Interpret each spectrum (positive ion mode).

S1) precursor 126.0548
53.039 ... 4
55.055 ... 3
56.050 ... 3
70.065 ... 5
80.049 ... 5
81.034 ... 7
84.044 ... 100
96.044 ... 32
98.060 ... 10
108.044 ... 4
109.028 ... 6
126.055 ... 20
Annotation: Ion formula C6H8NO2+; adduct and structure open. May be an in-source fragment. Eluted at 1.8 min.
Peaks:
m/z 70.065 C4H8N+ loss of C2O2
m/z 80.049 C5H6N+ loss of CH2O2
m/z 81.034 C5H5O+ loss of CH3NO
m/z 84.044 C4H6NO+ loss of C2H2O
m/z 96.044 C5H6NO+ loss of CH2O
m/z 98.060 C5H8NO+ loss of CO
m/z 109.028 C6H5O2+ loss of NH3
m/z 126.055 precursor

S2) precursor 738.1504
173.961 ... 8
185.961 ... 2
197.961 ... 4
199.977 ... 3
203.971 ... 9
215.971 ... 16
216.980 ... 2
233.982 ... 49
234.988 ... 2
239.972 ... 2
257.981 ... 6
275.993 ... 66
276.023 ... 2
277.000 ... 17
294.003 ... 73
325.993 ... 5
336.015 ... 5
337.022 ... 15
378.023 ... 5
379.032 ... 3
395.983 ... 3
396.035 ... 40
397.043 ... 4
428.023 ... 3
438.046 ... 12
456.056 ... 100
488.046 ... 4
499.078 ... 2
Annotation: Unknown. Eluted at 1.9 min.

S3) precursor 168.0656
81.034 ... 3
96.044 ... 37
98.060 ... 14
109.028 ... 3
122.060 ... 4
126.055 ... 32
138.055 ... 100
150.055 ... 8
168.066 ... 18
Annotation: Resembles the [M+H-2H2O]+ spectrum of N-acetylglucosamine (CC(=O)NC1C(O)OC(CO)C(O)C1O, m/z 186.0761); the precursor differs by -H2O. That gives C8H10NO3+. The link is tentative. Eluted at 1.9 min.
Peaks:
m/z 81.034 C5H5O+ loss of C3H5NO2
m/z 96.044 C5H6NO+ loss of C3H4O2
m/z 98.060 C5H8NO+ loss of C3H2O2
m/z 109.028 C6H5O2+ loss of C2H5NO
m/z 126.055 C6H8NO2+ loss of C2H2O
m/z 138.055 C7H8NO2+ loss of CH2O
m/z 150.055 C8H8NO2+ loss of H2O
m/z 168.066 precursor

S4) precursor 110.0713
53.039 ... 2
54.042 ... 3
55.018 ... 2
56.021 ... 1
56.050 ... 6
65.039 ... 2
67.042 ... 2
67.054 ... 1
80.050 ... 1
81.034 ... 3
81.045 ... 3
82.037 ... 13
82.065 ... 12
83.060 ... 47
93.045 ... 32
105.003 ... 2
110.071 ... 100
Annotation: Ion formula C5H8N3+; adduct and structure open. Eluted at 1.9 min.
Peaks:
m/z 56.050 C3H6N+ loss of C2H2N2
m/z 81.045 C4H5N2+ loss of CH3N
m/z 83.060 C4H7N2+ loss of HCN
m/z 93.045 C5H5N2+ loss of NH3
m/z 110.071 precursor

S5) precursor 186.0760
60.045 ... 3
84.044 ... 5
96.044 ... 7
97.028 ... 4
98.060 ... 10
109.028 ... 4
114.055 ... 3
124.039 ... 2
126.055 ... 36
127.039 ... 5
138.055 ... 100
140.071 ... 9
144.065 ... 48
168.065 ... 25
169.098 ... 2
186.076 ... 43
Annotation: Ion formula C8H12NO4+; adduct and structure open. Likely class: Organooxygen compounds. Eluted at 1.9 min.
Peaks:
m/z 84.044 C4H6NO+
m/z 96.044 C5H6NO+ loss of C3H6O3
m/z 98.060 C5H8NO+ loss of C3H4O3
m/z 109.028 C6H5O2+ loss of C2H7NO2
m/z 126.055 C6H8NO2+ loss of C2H4O2
m/z 127.039 C6H7O3+ loss of C2H5NO
m/z 138.055 C7H8NO2+ loss of CH4O2
m/z 140.071 C7H10NO2+ loss of CH2O2
m/z 144.065 C6H10NO3+ loss of C2H2O
m/z 168.065 C8H10NO3+ loss of H2O
m/z 186.076 precursor

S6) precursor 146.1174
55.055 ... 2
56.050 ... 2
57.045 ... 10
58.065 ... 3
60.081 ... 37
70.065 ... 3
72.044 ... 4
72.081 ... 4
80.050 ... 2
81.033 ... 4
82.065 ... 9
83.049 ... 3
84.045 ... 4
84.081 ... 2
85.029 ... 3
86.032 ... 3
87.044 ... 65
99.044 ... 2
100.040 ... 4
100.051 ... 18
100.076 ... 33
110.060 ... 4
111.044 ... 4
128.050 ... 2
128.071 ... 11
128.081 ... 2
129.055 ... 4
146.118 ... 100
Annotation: Ion formula C7H16NO2+; adduct and structure open. Eluted at 2.0 min.
Structure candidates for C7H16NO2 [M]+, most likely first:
Acetylcholine, CC(=O)OCC[N+](C)(C)C 0.39
Deoxycarnitine, C[N+](C)(C)CCCC(=O)O 0.13
not listed 0.48
Peaks:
m/z 58.065 C3H8N+ loss of C4H8O2
m/z 60.081 C3H10N+ loss of C4H6O2
m/z 70.065 C4H8N+ loss of C3H8O2
m/z 72.044 C3H6NO+ loss of C4H10O
m/z 72.081 C4H10N+ loss of C3H6O2
m/z 82.065 C5H8N+ loss of C2H8O2
m/z 83.049 C5H7O+ loss of C2H9NO
m/z 84.045 C4H6NO+ loss of C3H10O
m/z 87.044 C4H7O2+ loss of C3H9N
m/z 100.076 C5H10NO+ loss of C2H6O
m/z 146.118 precursor

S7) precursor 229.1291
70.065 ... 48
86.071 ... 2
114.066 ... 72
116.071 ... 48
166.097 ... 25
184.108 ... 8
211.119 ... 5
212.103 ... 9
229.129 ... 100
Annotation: [M+H]+, C9H16N4O3, CC1N=C(NCCCC(N)C(=O)O)NC1=O, N(delta)-(5-Methyl-4-oxo-2-imidazolin-2-yl)ornithine [level 2] The spectrum does not separate it from Cc1[nH]c(NCCCC(N)C(=O)O)nc1O. (Organic acids and derivatives / Carboxylic acids and derivatives). Eluted at 2.0 min.
Peaks:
m/z 70.065 C4H8N+
m/z 86.071 C3H8N3+
m/z 114.066 C4H8N3O+
m/z 116.071 C5H10NO2+
m/z 166.097 C8H12N3O+ loss of CH5NO2
m/z 184.108 C8H14N3O2+ loss of CH3NO
m/z 211.119 C9H15N4O2+ loss of H2O
m/z 212.103 C9H14N3O3+ loss of NH3
m/z 229.129 precursor

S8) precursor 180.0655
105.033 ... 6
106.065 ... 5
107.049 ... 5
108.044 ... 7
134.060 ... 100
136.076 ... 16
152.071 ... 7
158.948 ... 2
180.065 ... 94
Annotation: Likely formula C9H9NO3 ([M+H]+, ion C9H10NO3+). Eluted at 2.1 min.
Peaks:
m/z 105.033 C7H5O+ loss of C2H5NO2
m/z 106.065 C7H8N+ loss of C2H2O3
m/z 107.049 C7H7O+ loss of C2H3NO2
m/z 108.044 C6H6NO+ loss of C3H4O2
m/z 134.060 C8H8NO+ loss of CH2O2
m/z 136.076 C8H10NO+ loss of CO2
m/z 152.071 C8H10NO2+ loss of CO
m/z 180.065 precursor

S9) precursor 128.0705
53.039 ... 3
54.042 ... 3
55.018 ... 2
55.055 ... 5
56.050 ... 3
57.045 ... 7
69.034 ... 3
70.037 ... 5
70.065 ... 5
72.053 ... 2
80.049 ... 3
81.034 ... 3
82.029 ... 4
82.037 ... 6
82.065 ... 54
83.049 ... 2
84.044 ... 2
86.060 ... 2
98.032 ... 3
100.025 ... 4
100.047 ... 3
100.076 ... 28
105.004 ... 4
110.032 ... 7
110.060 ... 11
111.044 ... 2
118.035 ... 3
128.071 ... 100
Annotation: Ion formula C6H10NO2+; adduct and structure open. Likely class: Carboxylic acids and derivatives. Eluted at 2.1 min.
Peaks:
m/z 53.039 C4H5+ loss of C2H5NO2
m/z 55.055 C4H7+ loss of C2H3NO2
m/z 56.050 C3H6N+ loss of C3H4O2
m/z 69.034 C4H5O+ loss of C2H5NO
m/z 70.065 C4H8N+ loss of C2H2O2
m/z 80.049 C5H6N+ loss of CH4O2
m/z 81.034 C5H5O+ loss of CH5NO
m/z 82.029 C4H4NO+ loss of C2H6O
m/z 82.065 C5H8N+ loss of CH2O2
m/z 83.049 C5H7O+ loss of CH3NO
m/z 100.076 C5H10NO+ loss of CO
m/z 110.060 C6H8NO+ loss of H2O
m/z 128.071 precursor

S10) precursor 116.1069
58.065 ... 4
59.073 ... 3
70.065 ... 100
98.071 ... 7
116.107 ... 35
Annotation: Ion formula C6H14NO+; adduct and structure open. Eluted at 2.1 min.
Structure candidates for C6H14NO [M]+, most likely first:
Acetonyltrimethylammonium, CC(=O)C[N+](C)(C)C 0.34
not listed 0.66
Peaks:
m/z 70.065 C4H8N+ loss of C2H6O
m/z 116.107 precursor

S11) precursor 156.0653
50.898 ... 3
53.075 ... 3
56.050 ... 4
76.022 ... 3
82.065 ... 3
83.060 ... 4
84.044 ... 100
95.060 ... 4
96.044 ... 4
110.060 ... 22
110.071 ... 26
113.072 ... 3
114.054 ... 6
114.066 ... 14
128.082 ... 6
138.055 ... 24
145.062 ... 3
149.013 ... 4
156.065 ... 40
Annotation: Ion formula C7H10NO3+; adduct and structure open. Eluted at 2.1 min.
Peaks:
m/z 56.050 C3H6N+
m/z 84.044 C4H6NO+ loss of C3H4O2
m/z 96.044 C5H6NO+ loss of C2H4O2
m/z 110.060 C6H8NO+ loss of CH2O2
m/z 114.054 C5H8NO2+ loss of C2H2O
m/z 138.055 C7H8NO2+ loss of H2O
m/z 156.065 precursor

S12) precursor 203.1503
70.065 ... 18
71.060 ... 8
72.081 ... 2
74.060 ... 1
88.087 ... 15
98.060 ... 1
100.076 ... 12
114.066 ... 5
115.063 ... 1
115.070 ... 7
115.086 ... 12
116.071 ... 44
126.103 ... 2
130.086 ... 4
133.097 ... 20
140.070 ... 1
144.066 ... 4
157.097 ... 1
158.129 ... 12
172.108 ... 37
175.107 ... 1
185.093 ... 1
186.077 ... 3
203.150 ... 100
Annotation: Best structure, with high confidence: Symmetric dimethylarginine, CN=C(NC)NCCCC(N)C(=O)O (C8H18N4O2, [M+H]+). Eluted at 2.2 min.
Structure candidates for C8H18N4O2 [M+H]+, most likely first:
Symmetric dimethylarginine, CN=C(NC)NCCCC(N)C(=O)O 0.93
not listed 0.07
Peaks:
m/z 70.065 C4H8N+
m/z 71.060 C3H7N2+
m/z 72.081 C4H10N+
m/z 88.087 C3H10N3+
m/z 100.076 C5H10NO+
m/z 114.066 C4H8N3O+ loss of C4H11NO
m/z 115.086 C5H11N2O+ loss of C3H8N2O
m/z 116.071 C5H10NO2+ (*CCCC(N)C(=O)O)
m/z 130.086 C6H12NO2+ loss of C2H7N3
m/z 133.097 C5H13N2O2+ (*NCCCC(N)C(=O)O)
m/z 158.129 C7H16N3O+ loss of CH3NO
m/z 172.108 C7H14N3O2+ loss of CH5N
m/z 203.150 precursor

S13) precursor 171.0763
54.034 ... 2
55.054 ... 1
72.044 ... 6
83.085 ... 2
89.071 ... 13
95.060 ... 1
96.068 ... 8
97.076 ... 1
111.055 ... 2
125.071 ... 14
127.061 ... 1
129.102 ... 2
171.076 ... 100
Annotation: Likely formula C7H10N2O3 ([M+H]+, ion C7H11N2O3+). Eluted at 2.3 min.
Structure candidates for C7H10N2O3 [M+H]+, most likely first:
1-methyl-5-imidazolelactic acid, Cn1cncc1CC(O)C(=O)O 0.51
not listed 0.49
Peaks:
m/z 54.034 C3H4N+
m/z 72.044 C3H6NO+ loss of C4H5NO2
m/z 83.085 C6H11+ loss of CN2O3
m/z 89.071 C3H9N2O+ loss of C4H2O2
m/z 95.060 C5H7N2+ loss of C2H4O3
m/z 97.076 C5H9N2+ loss of C2H2O3
m/z 111.055 C5H7N2O+ loss of C2H4O2
m/z 125.071 C6H9N2O+ loss of CH2O2
m/z 171.076 precursor

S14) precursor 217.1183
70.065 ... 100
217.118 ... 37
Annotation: Likely formula C9H16N2O4 ([M+H]+, ion C9H17N2O4+). Likely class: Carboxylic acids and derivatives. Eluted at 2.3 min.
Structure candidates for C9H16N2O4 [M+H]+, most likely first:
prolylthreonine, CC(O)C(NC(=O)C1CCCN1)C(=O)O 0.47
H-thr-pro-oh, CC(O)C(N)C(=O)N1CCCC1C(=O)O 0.04
not listed 0.49
Peaks:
m/z 70.065 C4H8N+
m/z 217.118 precursor

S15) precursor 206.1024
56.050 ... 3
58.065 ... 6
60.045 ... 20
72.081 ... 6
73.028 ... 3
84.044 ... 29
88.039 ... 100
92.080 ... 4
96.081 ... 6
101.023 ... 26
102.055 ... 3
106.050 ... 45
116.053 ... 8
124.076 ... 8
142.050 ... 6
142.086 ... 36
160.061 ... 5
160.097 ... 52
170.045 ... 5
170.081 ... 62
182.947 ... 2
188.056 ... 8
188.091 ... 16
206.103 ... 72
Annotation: Likely formula C8H15NO5 ([M+H]+, ion C8H16NO5+). Likely class: Carboxylic acids and derivatives. Eluted at 2.3 min.
Structure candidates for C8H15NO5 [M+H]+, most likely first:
CCC(NC(C(=O)O)C(C)O)C(=O)O 0.16
not listed 0.84
Peaks:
m/z 58.065 C3H8N+
m/z 60.045 C2H6NO+
m/z 72.081 C4H10N+
m/z 84.044 C4H6NO+
m/z 88.039 C3H6NO2+
m/z 96.081 C6H10N+
m/z 101.023 C4H5O3+
m/z 106.050 C3H8NO3+
m/z 124.076 C7H10NO+ loss of CH6O4
m/z 142.050 C6H8NO3+ loss of C2H8O2
m/z 142.086 C7H12NO2+ loss of CH2O2 + H2O
m/z 160.061 C6H10NO4+ loss of C2H6O
m/z 160.097 C7H14NO3+ loss of CH2O2
m/z 170.081 C8H12NO3+ loss of 2 H2O
m/z 188.091 C8H14NO4+ loss of H2O
m/z 206.103 precursor

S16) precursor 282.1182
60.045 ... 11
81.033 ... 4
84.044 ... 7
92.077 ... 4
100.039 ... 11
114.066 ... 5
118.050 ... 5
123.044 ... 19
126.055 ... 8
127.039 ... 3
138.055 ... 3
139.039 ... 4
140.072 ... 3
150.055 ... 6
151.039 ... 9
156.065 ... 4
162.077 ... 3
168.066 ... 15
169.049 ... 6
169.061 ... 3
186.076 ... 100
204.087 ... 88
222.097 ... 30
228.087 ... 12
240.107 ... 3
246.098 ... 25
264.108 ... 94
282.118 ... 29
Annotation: Likely formula C10H19NO8 ([M+H]+, ion C10H20NO8+). Eluted at 2.3 min.
Structure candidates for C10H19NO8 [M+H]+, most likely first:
4-acetamido-3,5,6,7,8-pentahydroxyoctanoic acid, CC(=O)NC(C(O)CC(=O)O)C(O)C(O)C(O)CO 0.18
not listed 0.82
Peaks:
m/z 60.045 C2H6NO+
m/z 84.044 C4H6NO+
m/z 100.039 C4H6NO2+
m/z 118.050 C4H8NO3+
m/z 123.044 C7H7O2+
m/z 126.055 C6H8NO2+
m/z 150.055 C8H8NO2+
m/z 151.039 C8H7O3+
m/z 168.066 C8H10NO3+
m/z 169.049 C8H9O4+
m/z 186.076 C8H12NO4+ loss of C2H8O4
m/z 204.087 C8H14NO5+ loss of C2H6O3
m/z 222.097 C8H16NO6+ loss of C2H4O2
m/z 228.087 C10H14NO5+ loss of 3 H2O
m/z 246.098 C10H16NO6+ loss of 2 H2O
m/z 264.108 C10H18NO7+ loss of H2O
m/z 282.118 precursor

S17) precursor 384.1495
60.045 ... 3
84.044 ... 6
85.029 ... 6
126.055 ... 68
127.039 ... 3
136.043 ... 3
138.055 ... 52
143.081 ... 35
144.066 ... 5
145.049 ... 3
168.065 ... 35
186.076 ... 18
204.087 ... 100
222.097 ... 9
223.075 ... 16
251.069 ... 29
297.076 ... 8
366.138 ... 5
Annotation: [M+H]+ of C14H25NO11: Gal.beta.1-4GlcNAc, CC(=O)NC1C(O)OC(CO)C(OC2OC(CO)C(O)C(O)C2O)C1O, or an isomer much like it. Likely class: Organooxygen compounds. Eluted at 2.3 min.
Structure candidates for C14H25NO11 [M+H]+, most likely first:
Gal.beta.1-4GlcNAc, CC(=O)NC1C(O)OC(CO)C(OC2OC(CO)C(O)C(O)C2O)C1O 0.27
Glycan Lacto-N-biose, CC(=O)NC1C(O)OC(CO)C(O)C1OC1OC(CO)C(O)C(O)C1O 0.14
beta-Galp-(1->6)-GlcNAcp, CC(=O)NC1C(O)OC(COC2OC(CO)C(O)C(O)C2O)C(O)C1O 0.07
beta-GalpNAc-(1->2)-Galp, CC(=O)NC1C(OC2C(O)OC(CO)C(O)C2O)OC(CO)C(O)C1O 0.03
not listed 0.49
Peaks:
m/z 84.044 C4H6NO+
m/z 85.029 C4H5O2+
m/z 126.055 C6H8NO2+
m/z 138.055 C7H8NO2+
m/z 144.066 C6H10NO3+
m/z 168.065 C8H10NO3+
m/z 186.076 C8H12NO4+
m/z 204.087 C8H14NO5+
m/z 222.097 C8H16NO6+

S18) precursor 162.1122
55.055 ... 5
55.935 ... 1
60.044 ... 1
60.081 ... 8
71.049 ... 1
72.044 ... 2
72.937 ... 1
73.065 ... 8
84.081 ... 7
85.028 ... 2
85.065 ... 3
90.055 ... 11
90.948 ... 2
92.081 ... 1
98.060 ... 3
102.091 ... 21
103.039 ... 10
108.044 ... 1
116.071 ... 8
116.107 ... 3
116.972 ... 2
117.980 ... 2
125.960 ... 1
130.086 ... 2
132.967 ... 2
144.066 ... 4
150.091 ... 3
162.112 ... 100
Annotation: Ion formula C7H16NO3+; adduct and structure open. Eluted at 2.4 min.
Peaks:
m/z 55.055 C4H7+
m/z 60.044 C2H6NO+
m/z 60.081 C3H10N+
m/z 71.049 C4H7O+ loss of C3H9NO2
m/z 72.044 C3H6NO+ loss of C4H10O2
m/z 73.065 C4H9O+ loss of C3H7NO2
m/z 84.081 C5H10N+ loss of C2H6O3
m/z 85.028 C4H5O2+ loss of C3H11NO
m/z 85.065 C5H9O+ loss of C2H7NO2
m/z 90.055 C3H8NO2+ loss of C4H8O
m/z 98.060 C5H8NO+ loss of C2H8O2
m/z 102.091 C5H12NO+ loss of C2H4O2
m/z 103.039 C4H7O3+ loss of C3H9N
m/z 116.071 C5H10NO2+ loss of C2H6O
m/z 116.107 C6H14NO+ loss of CH2O2
m/z 130.086 C6H12NO2+ loss of CH4O
m/z 162.112 precursor

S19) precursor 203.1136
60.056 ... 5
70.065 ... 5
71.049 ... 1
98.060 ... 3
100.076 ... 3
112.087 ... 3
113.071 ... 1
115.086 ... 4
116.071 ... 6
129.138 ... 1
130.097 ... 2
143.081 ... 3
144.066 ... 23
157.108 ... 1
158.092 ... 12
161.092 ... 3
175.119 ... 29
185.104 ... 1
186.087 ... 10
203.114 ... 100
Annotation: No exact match. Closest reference: C4:0 N-Acyl Arginine, CCCC(=O)NC(CCCN=C(N)N)C(=O)O ([M+H]+ 245.1608), shifted by -42.0470 (-C3H6). That gives C7H14N4O3 ([M+H]+). The scaffold is a hypothesis. Eluted at 2.4 min.
Peaks:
m/z 70.065 C4H8N+
m/z 71.049 C4H7O+
m/z 98.060 C5H8NO+
m/z 100.076 C5H10NO+
m/z 112.087 C5H10N3+ loss of C2H5NO3
m/z 113.071 C5H9N2O+ loss of C2H6N2O2
m/z 115.086 C5H11N2O+ loss of C2H4N2O2
m/z 116.071 C5H10NO2+ loss of C2H5N3O
m/z 130.097 C5H12N3O+ loss of C2H3NO2
m/z 143.081 C6H11N2O2+ loss of CH4N2O
m/z 144.066 C6H10NO3+ loss of CH5N3
m/z 157.108 C6H13N4O+ loss of CH2O2
m/z 158.092 C6H12N3O2+ loss of CH3NO
m/z 161.092 C6H13N2O3+ loss of CH2N2
m/z 175.119 C6H15N4O2+ loss of CO
m/z 185.104 C7H13N4O2+ loss of H2O
m/z 186.087 C7H12N3O3+ loss of NH3
m/z 203.114 precursor

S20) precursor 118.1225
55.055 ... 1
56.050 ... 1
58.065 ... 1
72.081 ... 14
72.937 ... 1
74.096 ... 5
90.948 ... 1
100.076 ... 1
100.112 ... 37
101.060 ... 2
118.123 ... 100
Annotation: Likely formula C6H15NO ([M+H]+, ion C6H16NO+). Eluted at 2.4 min.
Structure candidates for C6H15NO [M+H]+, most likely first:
N,N-Diethylethanolamine, CCN(CC)CCO 0.36
3-(ethylamino)butan-2-ol, CCNC(C)C(C)O 0.07
not listed 0.57
Peaks:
m/z 72.081 C4H10N+ loss of C2H6O
m/z 74.096 C4H12N+ loss of C2H4O
m/z 100.112 C6H14N+ loss of H2O
m/z 118.123 precursor

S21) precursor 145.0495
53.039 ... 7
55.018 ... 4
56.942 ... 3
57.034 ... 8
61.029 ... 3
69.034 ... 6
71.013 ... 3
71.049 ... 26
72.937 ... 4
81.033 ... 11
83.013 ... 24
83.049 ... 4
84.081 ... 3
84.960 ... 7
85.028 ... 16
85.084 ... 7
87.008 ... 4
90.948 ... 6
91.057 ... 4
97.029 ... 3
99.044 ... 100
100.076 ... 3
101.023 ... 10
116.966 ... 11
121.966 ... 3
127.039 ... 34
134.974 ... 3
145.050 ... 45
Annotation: Ion formula C6H9O4+; adduct and structure open. Eluted at 2.5 min.
Peaks:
m/z 53.039 C4H5+ loss of C2H4O4
m/z 55.018 C3H3O+ loss of C3H6O3
m/z 57.034 C3H5O+ loss of C3H4O3
m/z 69.034 C4H5O+ loss of C2H4O3
m/z 71.049 C4H7O+ loss of C2H2O3
m/z 81.033 C5H5O+ loss of CH2O2 + H2O
m/z 83.013 C4H3O2+ loss of C2H6O2
m/z 83.049 C5H7O+ loss of CH2O3
m/z 85.028 C4H5O2+ loss of C2H4O2
m/z 87.008 C3H3O3+ loss of C3H6O
m/z 99.044 C5H7O2+ loss of CH2O2
m/z 101.023 C4H5O3+ loss of C2H4O
m/z 127.039 C6H7O3+ loss of H2O
m/z 145.050 precursor

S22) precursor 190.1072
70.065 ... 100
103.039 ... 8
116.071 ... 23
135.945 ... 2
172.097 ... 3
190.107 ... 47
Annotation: Ion formula C8H16NO4+; adduct and structure open. Likely class: Carboxylic acids and derivatives. Eluted at 2.6 min.
Peaks:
m/z 70.065 C4H8N+
m/z 103.039 C4H7O3+ loss of C4H9NO
m/z 116.071 C5H10NO2+ loss of C3H6O2
m/z 190.107 precursor

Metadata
Sample origin: Homo sapiens
Preparation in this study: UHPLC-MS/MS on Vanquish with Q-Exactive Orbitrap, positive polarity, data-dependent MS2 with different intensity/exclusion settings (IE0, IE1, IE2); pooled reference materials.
Material: vaginal fluid
Method: LC-MS/MS positive, data-dependent MS2 setting IE1
Project: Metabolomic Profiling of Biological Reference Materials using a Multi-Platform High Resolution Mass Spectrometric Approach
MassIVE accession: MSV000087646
